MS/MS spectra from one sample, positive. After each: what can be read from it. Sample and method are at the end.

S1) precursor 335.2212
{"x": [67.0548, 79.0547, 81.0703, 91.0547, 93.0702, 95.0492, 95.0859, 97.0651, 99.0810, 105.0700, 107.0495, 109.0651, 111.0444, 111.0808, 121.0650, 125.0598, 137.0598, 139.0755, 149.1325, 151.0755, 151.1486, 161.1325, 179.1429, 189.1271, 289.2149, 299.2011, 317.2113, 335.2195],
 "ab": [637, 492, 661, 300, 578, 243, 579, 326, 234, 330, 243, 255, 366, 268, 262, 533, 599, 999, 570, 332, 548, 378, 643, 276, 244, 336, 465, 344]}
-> Composition C20H31O4+; not identified further. (p = 0.99). Elutes at 1249 s.
Peak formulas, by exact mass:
- 67.0548 = C5H7+
- 79.0547 = C6H7+
- 81.0703 = C6H9+
- 91.0547 = C7H7+
- 93.0702 = C7H9+
- 95.0492 = C6H7O+
- 95.0859 = C7H11+
- 97.0651 = C6H9O+
- 99.0810 = C6H11O+
- 105.0700 = C8H9+
- 107.0495 = C7H7O+
- 109.0651 = C7H9O+
- 111.0444 = C6H7O2+
- 111.0808 = C7H11O+
- 121.0650 = C8H9O+
- 125.0598 = C7H9O2+
- 137.0598 = C8H9O2+
- 139.0755 = C8H11O2+
- 149.1325 = C11H17+
- 151.0755 = C9H11O2+
- 151.1486 = C11H19+
- 161.1325 = C12H17+
- 179.1429 = C12H19O+
- 189.1271 = C13H17O+
- 299.2011 = C20H27O2+
- 317.2113 = C20H29O3+
- 335.2195 = precursor

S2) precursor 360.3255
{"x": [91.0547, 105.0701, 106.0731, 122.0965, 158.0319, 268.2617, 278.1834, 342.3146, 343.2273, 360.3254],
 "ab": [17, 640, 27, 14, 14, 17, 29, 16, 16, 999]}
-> Composition C24H42NO+; not identified further. (p = 1.00). Elutes at 1250 s.
Peak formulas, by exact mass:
- 105.0701 = C8H9+
- 360.3254 = precursor

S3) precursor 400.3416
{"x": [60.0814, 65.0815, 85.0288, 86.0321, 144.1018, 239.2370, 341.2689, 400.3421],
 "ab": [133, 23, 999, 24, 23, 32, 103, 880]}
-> Composition C23H46NO4+; not identified further. (p = 1.00). Elutes at 1251 s.
Peak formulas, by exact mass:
- 60.0814 = C3H10N+
- 85.0288 = C4H5O2+
- 341.2689 = C20H37O4+
- 400.3421 = precursor

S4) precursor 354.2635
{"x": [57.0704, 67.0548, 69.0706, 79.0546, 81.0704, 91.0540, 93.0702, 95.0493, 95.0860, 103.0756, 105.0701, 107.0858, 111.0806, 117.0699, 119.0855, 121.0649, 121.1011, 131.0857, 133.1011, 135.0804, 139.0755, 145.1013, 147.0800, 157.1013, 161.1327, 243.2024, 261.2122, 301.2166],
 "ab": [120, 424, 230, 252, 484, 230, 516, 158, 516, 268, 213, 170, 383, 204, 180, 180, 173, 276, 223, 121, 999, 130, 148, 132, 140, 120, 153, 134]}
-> Ion C20H36NO4+, likely [M+NH4]+ of C20H32O4; structure open. (p = 0.92). Elutes at 1251 s.
Peak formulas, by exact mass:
- 57.0704 = C4H9+
- 67.0548 = C5H7+
- 69.0706 = C5H9+
- 79.0546 = C6H7+
- 81.0704 = C6H9+
- 91.0540 = C7H7+
- 93.0702 = C7H9+
- 95.0493 = C6H7O+
- 95.0860 = C7H11+
- 103.0756 = C5H11O2+
- 105.0701 = C8H9+
- 107.0858 = C8H11+
- 111.0806 = C7H11O+
- 117.0699 = C9H9+
- 119.0855 = C9H11+
- 121.0649 = C8H9O+
- 121.1011 = C9H13+
- 131.0857 = C10H11+
- 133.1011 = C10H13+
- 135.0804 = C9H11O+
- 139.0755 = C8H11O2+
- 145.1013 = C11H13+
- 147.0800 = C10H11O+
- 157.1013 = C12H13+
- 161.1327 = C12H17+
- 301.2166 = C20H29O2+

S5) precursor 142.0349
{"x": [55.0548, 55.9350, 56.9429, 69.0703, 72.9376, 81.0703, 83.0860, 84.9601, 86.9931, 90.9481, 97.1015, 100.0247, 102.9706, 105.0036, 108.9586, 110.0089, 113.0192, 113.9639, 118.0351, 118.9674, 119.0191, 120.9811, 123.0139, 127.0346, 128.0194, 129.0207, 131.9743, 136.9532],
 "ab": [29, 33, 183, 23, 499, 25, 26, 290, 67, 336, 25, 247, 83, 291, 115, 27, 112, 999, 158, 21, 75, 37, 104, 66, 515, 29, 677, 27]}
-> No confident match or formula. Elutes at 1251 s.

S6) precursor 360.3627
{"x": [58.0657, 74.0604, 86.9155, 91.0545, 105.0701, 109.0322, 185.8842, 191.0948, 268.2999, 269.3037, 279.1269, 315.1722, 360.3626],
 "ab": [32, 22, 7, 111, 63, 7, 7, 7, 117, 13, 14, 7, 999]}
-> [M]+ of C25H46N: Cetalkonium, CCCCCCCCCCCCCCCC[N+](C)(C)Cc1ccccc1, or an isomer much like it. (p = 0.91). Elutes at 1253 s.
Peak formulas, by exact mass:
- 58.0657 = C3H8N+
- 91.0545 = C7H7+
- 105.0701 = C8H9+
- 268.2999 = C18H38N+
- 360.3626 = precursor
Chance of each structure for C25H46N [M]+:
- 0.91 Cetalkonium, CCCCCCCCCCCCCCCC[N+](C)(C)Cc1ccccc1
- 0.09 other

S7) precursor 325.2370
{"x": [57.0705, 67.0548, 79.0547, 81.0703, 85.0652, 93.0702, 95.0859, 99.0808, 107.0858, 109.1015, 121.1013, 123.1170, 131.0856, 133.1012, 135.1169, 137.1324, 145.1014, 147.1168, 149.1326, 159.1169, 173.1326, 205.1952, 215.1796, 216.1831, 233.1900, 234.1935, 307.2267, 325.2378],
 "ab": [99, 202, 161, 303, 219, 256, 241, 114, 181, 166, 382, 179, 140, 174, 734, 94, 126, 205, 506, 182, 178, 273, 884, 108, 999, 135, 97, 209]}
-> Composition C19H33O4+; not identified further. (p = 1.00). Elutes at 1254 s.
Peak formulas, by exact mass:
- 57.0705 = C4H9+
- 67.0548 = C5H7+
- 79.0547 = C6H7+
- 81.0703 = C6H9+
- 85.0652 = C5H9O+
- 93.0702 = C7H9+
- 95.0859 = C7H11+
- 99.0808 = C6H11O+
- 107.0858 = C8H11+
- 109.1015 = C8H13+
- 121.1013 = C9H13+
- 123.1170 = C9H15+
- 131.0856 = C10H11+
- 133.1012 = C10H13+
- 135.1169 = C10H15+
- 137.1324 = C10H17+
- 145.1014 = C11H13+
- 147.1168 = C11H15+
- 149.1326 = C11H17+
- 159.1169 = C12H15+
- 173.1326 = C13H17+
- 205.1952 = C15H25+
- 215.1796 = C16H23+
- 233.1900 = C16H25O+
- 307.2267 = C19H31O3+
- 325.2378 = precursor

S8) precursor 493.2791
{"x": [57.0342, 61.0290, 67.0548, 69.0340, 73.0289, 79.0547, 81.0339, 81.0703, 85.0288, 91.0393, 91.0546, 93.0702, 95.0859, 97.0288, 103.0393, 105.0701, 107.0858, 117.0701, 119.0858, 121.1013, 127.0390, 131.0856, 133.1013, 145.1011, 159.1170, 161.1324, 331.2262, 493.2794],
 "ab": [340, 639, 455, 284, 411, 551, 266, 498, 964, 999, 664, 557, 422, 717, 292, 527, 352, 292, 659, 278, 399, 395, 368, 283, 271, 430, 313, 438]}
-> Composition C27H41O8+; not identified further. (p = 0.97). Elutes at 1255 s.
Peak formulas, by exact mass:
- 57.0342 = C3H5O+
- 61.0290 = C2H5O2+
- 67.0548 = C5H7+
- 69.0340 = C4H5O+
- 73.0289 = C3H5O2+
- 79.0547 = C6H7+
- 81.0339 = C5H5O+
- 81.0703 = C6H9+
- 85.0288 = C4H5O2+
- 91.0393 = C3H7O3+
- 91.0546 = C7H7+
- 93.0702 = C7H9+
- 95.0859 = C7H11+
- 97.0288 = C5H5O2+
- 103.0393 = C4H7O3+
- 105.0701 = C8H9+
- 107.0858 = C8H11+
- 117.0701 = C9H9+
- 119.0858 = C9H11+
- 121.1013 = C9H13+
- 127.0390 = C6H7O3+
- 131.0856 = C10H11+
- 133.1013 = C10H13+
- 145.1011 = C11H13+
- 159.1170 = C12H15+
- 161.1324 = C12H17+
- 331.2262 = C21H31O3+
- 493.2794 = precursor

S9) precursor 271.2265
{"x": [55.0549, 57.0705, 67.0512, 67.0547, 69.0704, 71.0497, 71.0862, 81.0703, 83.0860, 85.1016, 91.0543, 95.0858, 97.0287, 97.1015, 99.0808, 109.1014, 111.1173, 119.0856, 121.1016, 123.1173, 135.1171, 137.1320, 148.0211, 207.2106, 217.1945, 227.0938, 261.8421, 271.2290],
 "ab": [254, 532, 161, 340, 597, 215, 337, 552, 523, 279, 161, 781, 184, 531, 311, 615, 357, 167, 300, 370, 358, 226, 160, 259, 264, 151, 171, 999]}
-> Composition C16H31O3+; not identified further. (p = 0.99). Elutes at 1258 s.
Peak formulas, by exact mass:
- 55.0549 = C4H7+
- 57.0705 = C4H9+
- 67.0547 = C5H7+
- 69.0704 = C5H9+
- 71.0497 = C4H7O+
- 71.0862 = C5H11+
- 81.0703 = C6H9+
- 83.0860 = C6H11+
- 85.1016 = C6H13+
- 91.0543 = C7H7+
- 95.0858 = C7H11+
- 97.0287 = C5H5O2+
- 97.1015 = C7H13+
- 99.0808 = C6H11O+
- 109.1014 = C8H13+
- 111.1173 = C8H15+
- 119.0856 = C9H11+
- 121.1016 = C9H13+
- 123.1173 = C9H15+
- 135.1171 = C10H15+
- 137.1320 = C10H17+
- 207.2106 = C15H27+
- 271.2290 = precursor

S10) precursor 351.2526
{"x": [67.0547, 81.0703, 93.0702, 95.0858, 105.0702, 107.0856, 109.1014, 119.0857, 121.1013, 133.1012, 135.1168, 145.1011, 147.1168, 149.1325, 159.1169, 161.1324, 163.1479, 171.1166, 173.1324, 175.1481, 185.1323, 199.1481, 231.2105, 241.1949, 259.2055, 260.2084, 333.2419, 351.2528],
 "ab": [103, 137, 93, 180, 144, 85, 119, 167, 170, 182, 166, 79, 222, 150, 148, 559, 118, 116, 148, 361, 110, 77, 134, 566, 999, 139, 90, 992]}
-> Composition C21H35O4+; not identified further. (p = 1.00). Elutes at 1261 s.
Peak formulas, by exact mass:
- 67.0547 = C5H7+
- 81.0703 = C6H9+
- 93.0702 = C7H9+
- 95.0858 = C7H11+
- 105.0702 = C8H9+
- 107.0856 = C8H11+
- 109.1014 = C8H13+
- 119.0857 = C9H11+
- 121.1013 = C9H13+
- 133.1012 = C10H13+
- 135.1168 = C10H15+
- 145.1011 = C11H13+
- 147.1168 = C11H15+
- 149.1325 = C11H17+
- 159.1169 = C12H15+
- 161.1324 = C12H17+
- 163.1479 = C12H19+
- 171.1166 = C13H15+
- 173.1324 = C13H17+
- 175.1481 = C13H19+
- 185.1323 = C14H17+
- 231.2105 = C17H27+
- 241.1949 = C18H25+
- 259.2055 = C18H27O+
- 333.2419 = C21H33O3+
- 351.2528 = precursor

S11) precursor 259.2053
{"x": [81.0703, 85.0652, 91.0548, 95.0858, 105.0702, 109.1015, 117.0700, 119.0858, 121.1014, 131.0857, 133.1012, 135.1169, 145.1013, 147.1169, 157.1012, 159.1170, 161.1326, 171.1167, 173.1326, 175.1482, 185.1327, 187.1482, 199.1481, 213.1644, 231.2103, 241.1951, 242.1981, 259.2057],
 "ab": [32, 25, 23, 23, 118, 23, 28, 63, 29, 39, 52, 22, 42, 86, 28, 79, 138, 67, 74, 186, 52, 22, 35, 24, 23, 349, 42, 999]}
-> Composition C18H27O+; not identified further. (p = 1.00). Elutes at 1262 s.
Peak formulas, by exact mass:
- 81.0703 = C6H9+
- 85.0652 = C5H9O+
- 91.0548 = C7H7+
- 95.0858 = C7H11+
- 105.0702 = C8H9+
- 109.1015 = C8H13+
- 117.0700 = C9H9+
- 119.0858 = C9H11+
- 121.1014 = C9H13+
- 131.0857 = C10H11+
- 133.1012 = C10H13+
- 135.1169 = C10H15+
- 145.1013 = C11H13+
- 147.1169 = C11H15+
- 157.1012 = C12H13+
- 159.1170 = C12H15+
- 161.1326 = C12H17+
- 171.1167 = C13H15+
- 173.1326 = C13H17+
- 175.1482 = C13H19+
- 185.1327 = C14H17+
- 187.1482 = C14H19+
- 199.1481 = C15H19+
- 213.1644 = C16H21+
- 241.1951 = C18H25+
- 259.2057 = precursor

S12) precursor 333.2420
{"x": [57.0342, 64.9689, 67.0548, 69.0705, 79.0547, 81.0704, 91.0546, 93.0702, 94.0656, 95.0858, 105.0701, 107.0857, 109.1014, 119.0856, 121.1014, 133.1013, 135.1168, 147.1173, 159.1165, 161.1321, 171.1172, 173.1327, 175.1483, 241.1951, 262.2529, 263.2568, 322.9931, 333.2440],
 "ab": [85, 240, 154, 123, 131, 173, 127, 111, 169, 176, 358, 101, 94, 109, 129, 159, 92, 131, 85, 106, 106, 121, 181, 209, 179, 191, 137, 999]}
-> Composition C21H33O3+; not identified further. (p = 0.99). Elutes at 1262 s.
Peak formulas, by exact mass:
- 57.0342 = C3H5O+
- 67.0548 = C5H7+
- 69.0705 = C5H9+
- 79.0547 = C6H7+
- 81.0704 = C6H9+
- 91.0546 = C7H7+
- 93.0702 = C7H9+
- 95.0858 = C7H11+
- 105.0701 = C8H9+
- 107.0857 = C8H11+
- 109.1014 = C8H13+
- 119.0856 = C9H11+
- 121.1014 = C9H13+
- 133.1013 = C10H13+
- 135.1168 = C10H15+
- 147.1173 = C11H15+
- 159.1165 = C12H15+
- 161.1321 = C12H17+
- 171.1172 = C13H15+
- 173.1327 = C13H17+
- 175.1483 = C13H19+
- 241.1951 = C18H25+
- 333.2440 = precursor

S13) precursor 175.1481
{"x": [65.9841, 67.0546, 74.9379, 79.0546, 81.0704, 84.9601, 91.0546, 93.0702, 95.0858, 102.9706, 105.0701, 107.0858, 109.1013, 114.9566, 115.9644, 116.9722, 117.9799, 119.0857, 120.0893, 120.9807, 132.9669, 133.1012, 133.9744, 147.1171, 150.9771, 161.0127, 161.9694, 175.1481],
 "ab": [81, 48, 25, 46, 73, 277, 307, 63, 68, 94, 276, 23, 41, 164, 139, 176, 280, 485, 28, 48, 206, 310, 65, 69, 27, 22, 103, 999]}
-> Composition C13H19+; not identified further. (p = 0.99). Elutes at 1267 s.
Peak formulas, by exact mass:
- 67.0546 = C5H7+
- 79.0546 = C6H7+
- 81.0704 = C6H9+
- 91.0546 = C7H7+
- 93.0702 = C7H9+
- 95.0858 = C7H11+
- 105.0701 = C8H9+
- 107.0858 = C8H11+
- 109.1013 = C8H13+
- 119.0857 = C9H11+
- 133.1012 = C10H13+
- 147.1171 = C11H15+
- 175.1481 = precursor

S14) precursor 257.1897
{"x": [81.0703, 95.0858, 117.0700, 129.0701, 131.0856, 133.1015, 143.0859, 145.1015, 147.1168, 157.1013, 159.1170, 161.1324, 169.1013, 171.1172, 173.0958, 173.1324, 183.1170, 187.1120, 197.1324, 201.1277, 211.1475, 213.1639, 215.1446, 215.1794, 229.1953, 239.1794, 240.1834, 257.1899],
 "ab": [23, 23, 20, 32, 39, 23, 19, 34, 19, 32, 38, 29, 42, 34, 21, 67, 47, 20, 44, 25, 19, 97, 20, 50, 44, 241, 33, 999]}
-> Composition C18H25O+; not identified further. (p = 1.00). Elutes at 1268 s.
Peak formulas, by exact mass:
- 81.0703 = C6H9+
- 95.0858 = C7H11+
- 117.0700 = C9H9+
- 129.0701 = C10H9+
- 131.0856 = C10H11+
- 133.1015 = C10H13+
- 143.0859 = C11H11+
- 145.1015 = C11H13+
- 147.1168 = C11H15+
- 157.1013 = C12H13+
- 159.1170 = C12H15+
- 161.1324 = C12H17+
- 169.1013 = C13H13+
- 171.1172 = C13H15+
- 173.0958 = C12H13O+
- 173.1324 = C13H17+
- 183.1170 = C14H15+
- 187.1120 = C13H15O+
- 197.1324 = C15H17+
- 201.1277 = C14H17O+
- 213.1639 = C16H21+
- 215.1794 = C16H23+
- 229.1953 = C17H25+
- 239.1794 = C18H23+
- 257.1899 = precursor

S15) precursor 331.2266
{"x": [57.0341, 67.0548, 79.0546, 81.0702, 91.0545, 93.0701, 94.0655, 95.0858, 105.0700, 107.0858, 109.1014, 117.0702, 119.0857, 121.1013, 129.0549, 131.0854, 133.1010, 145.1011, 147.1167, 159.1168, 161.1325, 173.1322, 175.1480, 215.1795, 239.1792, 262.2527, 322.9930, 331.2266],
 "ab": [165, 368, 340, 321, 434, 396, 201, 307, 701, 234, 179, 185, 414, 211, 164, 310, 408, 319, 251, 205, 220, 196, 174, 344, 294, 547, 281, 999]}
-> Composition C21H31O3+; not identified further. (p = 1.00). Elutes at 1268 s.
Peak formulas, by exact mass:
- 57.0341 = C3H5O+
- 67.0548 = C5H7+
- 79.0546 = C6H7+
- 81.0702 = C6H9+
- 91.0545 = C7H7+
- 93.0701 = C7H9+
- 95.0858 = C7H11+
- 105.0700 = C8H9+
- 107.0858 = C8H11+
- 109.1014 = C8H13+
- 117.0702 = C9H9+
- 119.0857 = C9H11+
- 121.1013 = C9H13+
- 129.0549 = C6H9O3+
- 131.0854 = C10H11+
- 133.1010 = C10H13+
- 145.1011 = C11H13+
- 147.1167 = C11H15+
- 159.1168 = C12H15+
- 161.1325 = C12H17+
- 173.1322 = C13H17+
- 175.1480 = C13H19+
- 215.1795 = C16H23+
- 239.1792 = C18H23+
- 331.2266 = precursor

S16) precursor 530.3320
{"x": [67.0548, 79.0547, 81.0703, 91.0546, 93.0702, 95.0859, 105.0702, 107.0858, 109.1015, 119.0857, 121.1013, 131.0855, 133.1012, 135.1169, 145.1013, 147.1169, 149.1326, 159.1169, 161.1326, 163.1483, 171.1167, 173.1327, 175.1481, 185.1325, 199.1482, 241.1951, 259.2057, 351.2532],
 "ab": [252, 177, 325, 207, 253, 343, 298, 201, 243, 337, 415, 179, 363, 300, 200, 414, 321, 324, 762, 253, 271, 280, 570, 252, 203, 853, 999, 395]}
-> Ion C27H48NO9+, likely [M+NH4]+ of C27H44O9; structure open. (p = 0.97). Elutes at 1272 s.
Peak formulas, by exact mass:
- 67.0548 = C5H7+
- 79.0547 = C6H7+
- 81.0703 = C6H9+
- 91.0546 = C7H7+
- 93.0702 = C7H9+
- 95.0859 = C7H11+
- 105.0702 = C8H9+
- 107.0858 = C8H11+
- 109.1015 = C8H13+
- 119.0857 = C9H11+
- 121.1013 = C9H13+
- 131.0855 = C10H11+
- 133.1012 = C10H13+
- 135.1169 = C10H15+
- 145.1013 = C11H13+
- 147.1169 = C11H15+
- 149.1326 = C11H17+
- 159.1169 = C12H15+
- 161.1326 = C12H17+
- 163.1483 = C12H19+
- 171.1167 = C13H15+
- 173.1327 = C13H17+
- 175.1481 = C13H19+
- 185.1325 = C14H17+
- 199.1482 = C15H19+
- 241.1951 = C18H25+
- 259.2057 = C18H27O+
- 351.2532 = C21H35O4+

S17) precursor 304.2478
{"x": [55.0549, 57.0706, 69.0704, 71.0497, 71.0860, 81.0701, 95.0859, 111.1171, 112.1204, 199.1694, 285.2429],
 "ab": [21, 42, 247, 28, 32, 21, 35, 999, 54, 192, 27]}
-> Composition C16H34NO4+; not identified further. (p = 1.00). Elutes at 1273 s.
Peak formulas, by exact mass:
- 57.0706 = C4H9+
- 69.0704 = C5H9+
- 111.1171 = C8H15+
- 199.1694 = C12H23O2+

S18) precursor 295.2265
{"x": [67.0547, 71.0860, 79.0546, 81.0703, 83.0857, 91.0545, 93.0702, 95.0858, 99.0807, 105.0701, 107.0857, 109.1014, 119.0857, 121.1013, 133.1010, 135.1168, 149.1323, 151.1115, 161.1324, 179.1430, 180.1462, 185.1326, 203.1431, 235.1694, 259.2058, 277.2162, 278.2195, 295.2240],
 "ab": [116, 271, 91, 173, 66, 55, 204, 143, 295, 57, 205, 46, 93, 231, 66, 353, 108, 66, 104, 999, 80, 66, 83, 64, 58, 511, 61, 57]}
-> FA 18:3;O, C18H30O3, [M+H]+ (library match). Elutes at 1274 s.
Peak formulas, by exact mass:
- 67.0547 = C5H7+
- 71.0860 = C5H11+
- 79.0546 = C6H7+
- 81.0703 = C6H9+
- 83.0857 = C6H11+
- 91.0545 = C7H7+
- 93.0702 = C7H9+
- 95.0858 = C7H11+
- 99.0807 = C6H11O+
- 105.0701 = C8H9+
- 107.0857 = C8H11+
- 109.1014 = C8H13+
- 119.0857 = C9H11+
- 121.1013 = C9H13+
- 133.1010 = C10H13+
- 135.1168 = C10H15+
- 149.1323 = C11H17+
- 151.1115 = C10H15O+
- 161.1324 = C12H17+
- 179.1430 = C12H19O+
- 235.1694 = C15H23O2+
- 277.2162 = C18H29O2+
- 295.2240 = precursor

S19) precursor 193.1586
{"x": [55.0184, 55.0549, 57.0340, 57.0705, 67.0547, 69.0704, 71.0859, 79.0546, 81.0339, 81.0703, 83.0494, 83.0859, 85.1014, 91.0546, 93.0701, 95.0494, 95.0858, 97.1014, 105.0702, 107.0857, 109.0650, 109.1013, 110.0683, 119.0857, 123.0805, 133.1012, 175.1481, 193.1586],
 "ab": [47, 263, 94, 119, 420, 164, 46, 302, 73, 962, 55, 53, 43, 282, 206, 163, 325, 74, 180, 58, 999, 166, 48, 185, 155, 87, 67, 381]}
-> Composition C13H21O+; not identified further. (p = 1.00). Elutes at 1275 s.
Peak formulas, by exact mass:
- 55.0184 = C3H3O+
- 55.0549 = C4H7+
- 57.0340 = C3H5O+
- 57.0705 = C4H9+
- 67.0547 = C5H7+
- 69.0704 = C5H9+
- 71.0859 = C5H11+
- 79.0546 = C6H7+
- 81.0339 = C5H5O+
- 81.0703 = C6H9+
- 83.0494 = C5H7O+
- 83.0859 = C6H11+
- 85.1014 = C6H13+
- 91.0546 = C7H7+
- 93.0701 = C7H9+
- 95.0494 = C6H7O+
- 95.0858 = C7H11+
- 97.1014 = C7H13+
- 105.0702 = C8H9+
- 107.0857 = C8H11+
- 109.0650 = C7H9O+
- 109.1013 = C8H13+
- 119.0857 = C9H11+
- 123.0805 = C8H11O+
- 133.1012 = C10H13+
- 175.1481 = C13H19+
- 193.1586 = precursor

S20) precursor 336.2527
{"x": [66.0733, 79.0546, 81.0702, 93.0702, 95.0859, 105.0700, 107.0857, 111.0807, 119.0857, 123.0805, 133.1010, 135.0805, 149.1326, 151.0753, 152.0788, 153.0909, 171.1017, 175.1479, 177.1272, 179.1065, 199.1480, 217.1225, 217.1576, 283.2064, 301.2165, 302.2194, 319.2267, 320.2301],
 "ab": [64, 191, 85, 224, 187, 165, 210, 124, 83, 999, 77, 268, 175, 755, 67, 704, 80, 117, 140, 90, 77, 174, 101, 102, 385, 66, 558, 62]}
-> Composition C20H34NO3+; not identified further. (p = 1.00). Elutes at 1275 s.
Peak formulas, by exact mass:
- 79.0546 = C6H7+
- 81.0702 = C6H9+
- 93.0702 = C7H9+
- 95.0859 = C7H11+
- 105.0700 = C8H9+
- 107.0857 = C8H11+
- 111.0807 = C7H11O+
- 119.0857 = C9H11+
- 123.0805 = C8H11O+
- 133.1010 = C10H13+
- 135.0805 = C9H11O+
- 149.1326 = C11H17+
- 151.0753 = C9H11O2+
- 153.0909 = C9H13O2+
- 171.1017 = C9H15O3+
- 175.1479 = C13H19+
- 177.1272 = C12H17O+
- 179.1065 = C11H15O2+
- 283.2064 = C20H27O+
- 301.2165 = C20H29O2+
- 319.2267 = C20H31O3+

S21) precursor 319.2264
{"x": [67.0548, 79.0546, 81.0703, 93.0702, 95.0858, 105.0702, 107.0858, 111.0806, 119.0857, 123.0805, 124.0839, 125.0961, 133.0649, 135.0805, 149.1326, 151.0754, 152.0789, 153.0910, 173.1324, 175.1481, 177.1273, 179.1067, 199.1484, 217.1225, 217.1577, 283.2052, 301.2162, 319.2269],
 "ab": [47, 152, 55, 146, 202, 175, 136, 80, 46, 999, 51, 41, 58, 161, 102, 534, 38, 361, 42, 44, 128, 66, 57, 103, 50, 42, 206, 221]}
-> Composition C20H31O3+; not identified further. (p = 0.99) May be an in-source fragment of S20. Elutes at 1276 s.
Peak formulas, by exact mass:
- 67.0548 = C5H7+
- 79.0546 = C6H7+
- 81.0703 = C6H9+
- 93.0702 = C7H9+
- 95.0858 = C7H11+
- 105.0702 = C8H9+
- 107.0858 = C8H11+
- 111.0806 = C7H11O+
- 119.0857 = C9H11+
- 123.0805 = C8H11O+
- 125.0961 = C8H13O+
- 133.0649 = C9H9O+
- 135.0805 = C9H11O+
- 149.1326 = C11H17+
- 151.0754 = C9H11O2+
- 153.0910 = C9H13O2+
- 173.1324 = C13H17+
- 175.1481 = C13H19+
- 177.1273 = C12H17O+
- 179.1067 = C11H15O2+
- 199.1484 = C15H19+
- 217.1225 = C14H17O2+
- 283.2052 = C20H27O+
- 301.2162 = C20H29O2+
- 319.2269 = precursor

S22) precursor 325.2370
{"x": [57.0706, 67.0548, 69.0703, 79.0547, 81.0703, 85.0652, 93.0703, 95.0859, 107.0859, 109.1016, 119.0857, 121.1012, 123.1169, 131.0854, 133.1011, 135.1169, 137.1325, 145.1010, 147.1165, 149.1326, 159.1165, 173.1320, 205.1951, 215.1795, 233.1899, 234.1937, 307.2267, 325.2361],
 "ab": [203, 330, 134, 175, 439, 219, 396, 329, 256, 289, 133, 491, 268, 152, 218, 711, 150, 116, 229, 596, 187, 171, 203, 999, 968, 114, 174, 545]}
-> Level 3: related to MG 18:3, with -C2H4 (-28.0313 Da). That gives C19H32O4 ([M+H]+). The formula is firmer than the structure. Elutes at 1279 s.
Peak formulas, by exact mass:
- 57.0706 = C4H9+
- 67.0548 = C5H7+
- 69.0703 = C5H9+
- 79.0547 = C6H7+
- 81.0703 = C6H9+
- 85.0652 = C5H9O+
- 93.0703 = C7H9+
- 95.0859 = C7H11+
- 107.0859 = C8H11+
- 109.1016 = C8H13+
- 119.0857 = C9H11+
- 121.1012 = C9H13+
- 123.1169 = C9H15+
- 131.0854 = C10H11+
- 133.1011 = C10H13+
- 135.1169 = C10H15+
- 137.1325 = C10H17+
- 145.1010 = C11H13+
- 147.1165 = C11H15+
- 149.1326 = C11H17+
- 159.1165 = C12H15+
- 173.1320 = C13H17+
- 205.1951 = C15H25+
- 215.1795 = C16H23+
- 233.1899 = C16H25O+
- 325.2361 = precursor

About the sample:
Source: Pavona decussata
Acquired on: ThermoTM Q-ExactiveTM mass spectrometer
Study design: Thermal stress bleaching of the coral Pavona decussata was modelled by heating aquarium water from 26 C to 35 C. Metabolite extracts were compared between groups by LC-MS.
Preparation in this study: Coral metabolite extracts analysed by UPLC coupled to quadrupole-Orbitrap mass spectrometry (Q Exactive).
Sample: material: coral
Study: Metabolomics of thermal stress-induced coral blenching
Accession: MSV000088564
